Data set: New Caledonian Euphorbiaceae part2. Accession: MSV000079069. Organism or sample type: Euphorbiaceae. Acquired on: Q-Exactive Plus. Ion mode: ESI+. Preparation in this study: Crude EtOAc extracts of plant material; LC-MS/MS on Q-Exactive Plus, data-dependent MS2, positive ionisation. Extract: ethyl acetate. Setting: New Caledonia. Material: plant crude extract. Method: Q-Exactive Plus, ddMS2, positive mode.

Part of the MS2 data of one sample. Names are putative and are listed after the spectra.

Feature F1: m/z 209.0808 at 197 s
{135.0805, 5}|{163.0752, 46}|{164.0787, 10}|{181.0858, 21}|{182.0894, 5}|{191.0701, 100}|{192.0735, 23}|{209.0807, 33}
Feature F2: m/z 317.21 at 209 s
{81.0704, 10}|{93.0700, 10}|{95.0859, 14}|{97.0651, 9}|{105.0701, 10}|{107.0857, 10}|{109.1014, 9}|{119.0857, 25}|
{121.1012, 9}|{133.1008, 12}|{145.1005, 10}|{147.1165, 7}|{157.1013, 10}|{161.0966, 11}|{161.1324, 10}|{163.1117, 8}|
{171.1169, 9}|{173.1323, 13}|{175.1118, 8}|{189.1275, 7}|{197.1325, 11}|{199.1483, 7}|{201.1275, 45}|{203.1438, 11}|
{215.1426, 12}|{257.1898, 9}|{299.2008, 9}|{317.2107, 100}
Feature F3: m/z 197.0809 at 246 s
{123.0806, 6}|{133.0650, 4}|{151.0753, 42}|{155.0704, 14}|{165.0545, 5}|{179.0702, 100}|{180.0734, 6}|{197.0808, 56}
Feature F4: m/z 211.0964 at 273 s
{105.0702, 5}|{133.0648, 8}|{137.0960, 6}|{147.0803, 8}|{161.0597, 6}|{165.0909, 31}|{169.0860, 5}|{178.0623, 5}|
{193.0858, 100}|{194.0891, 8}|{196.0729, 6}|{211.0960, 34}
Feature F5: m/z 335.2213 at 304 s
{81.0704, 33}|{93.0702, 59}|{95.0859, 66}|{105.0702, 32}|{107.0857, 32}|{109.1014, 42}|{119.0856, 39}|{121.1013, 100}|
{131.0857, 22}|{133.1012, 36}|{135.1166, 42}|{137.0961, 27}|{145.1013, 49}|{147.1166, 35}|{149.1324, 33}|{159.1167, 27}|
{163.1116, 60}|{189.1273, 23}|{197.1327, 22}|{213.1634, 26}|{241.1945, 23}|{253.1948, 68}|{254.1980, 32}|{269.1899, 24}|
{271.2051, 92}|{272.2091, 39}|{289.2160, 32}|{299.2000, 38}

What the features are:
F1 (209.0808): Neutral formula C11H12O4 ([M+H]+); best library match 3,4-Dimethoxycinnamic acid, SMILES COc1ccc(C=CC(=O)O)cc1OC. The spectrum does not separate it from Pyrenocine A (CC=CC(=O)c1c(OC)cc(=O)oc1C). Compound class: Phenylpropanoids and polyketides / Cinnamic acids and derivatives.
Peak formulas, by exact mass: 209.0807 C11H13O4+ precursor; 191.0701 C11H11O3+ (loss of H2O); 163.0752 C10H11O2+ (loss of CH2O2); 135.0805 C9H11O+ (loss of C2H2O3)
F2 (317.2100): Formula C20H28O3 ([M+H]+), rings plus double bonds: 7. No structure assigned.
Peak formulas, by exact mass: 317.2107 C20H29O3+ precursor; 299.2008 C20H27O2+ (loss of H2O); 257.1898 C18H25O+ (loss of C2H4O2); 215.1426 C15H19O+; 203.1438 C14H19O+; 201.1275 C14H17O+; 199.1483 C15H19+; 197.1325 C15H17+; 189.1275 C13H17O+; 175.1118 C12H15O+; 173.1323 C13H17+; 171.1169 C13H15+; 163.1117 C11H15O+; 161.1324 C12H17+; 161.0966 C11H13O+; 157.1013 C12H13+; 119.0857 C9H11+; 109.1014 C8H13+; 107.0857 C8H11+; 105.0701 C8H9+; 97.0651 C6H9O+; 95.0859 C7H11+; 93.0700 C7H9+; 81.0704 C6H9+
F3 (197.0809): Putatively Xanthoxylin (C10H12O4, [M+H]+): COc1cc(O)c(C(C)=O)c(OC)c1.
Peak formulas, by exact mass: 197.0808 C10H13O4+ precursor; 179.0702 C10H11O3+ (loss of H2O); 155.0704 C8H11O3+ (loss of C2H2O); 151.0753 C9H11O2+ (loss of CH2O2); 133.0650 C9H9O+ (loss of CH2O2 + H2O); 123.0806 C8H11O+ (loss of C2H2O3)
F4 (211.0964): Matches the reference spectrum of Methylxanthoxylin. Formula C11H14O4, ion [M+H]+, structure CC(=O)c1c(OC)cc(OC)c(C)c1O. Compound class: Organic oxygen compounds > Organooxygen compounds.
Peak formulas, by exact mass: 211.0960 C11H15O4+ precursor; 193.0858 C11H13O3+ (loss of H2O); 169.0860 C9H13O3+ (loss of C2H2O); 165.0909 C10H13O2+ (loss of CH2O2); 161.0597 C10H9O2+ (loss of CH6O2); 147.0803 C10H11O+ (loss of CH2O2 + H2O); 133.0648 C9H9O+ (loss of C2H6O3); 105.0702 C8H9+
F5 (335.2213): [M+H]+ of C20H30O4; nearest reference OC1CC(C)(C=C)CC12CCC1C(C)(C(=O)O)CCCC1(C)C2=O, or a close isomer. Belongs to Organic oxygen compounds / Organooxygen compounds.
Peak formulas, by exact mass: 299.2000 C20H27O2+ (loss of 2 H2O); 289.2160 C19H29O2+ (loss of CH2O2); 271.2051 C19H27O+ (loss of CH2O2 + H2O); 253.1948 C19H25+ (loss of CH6O4); 213.1634 C16H21+; 189.1273 C13H17O+; 163.1116 C11H15O+; 159.1167 C12H15+; 149.1324 C11H17+; 145.1013 C11H13+; 137.0961 C9H13O+; 131.0857 C10H11+; 119.0856 C9H11+; 109.1014 C8H13+; 107.0857 C8H11+; 105.0702 C8H9+
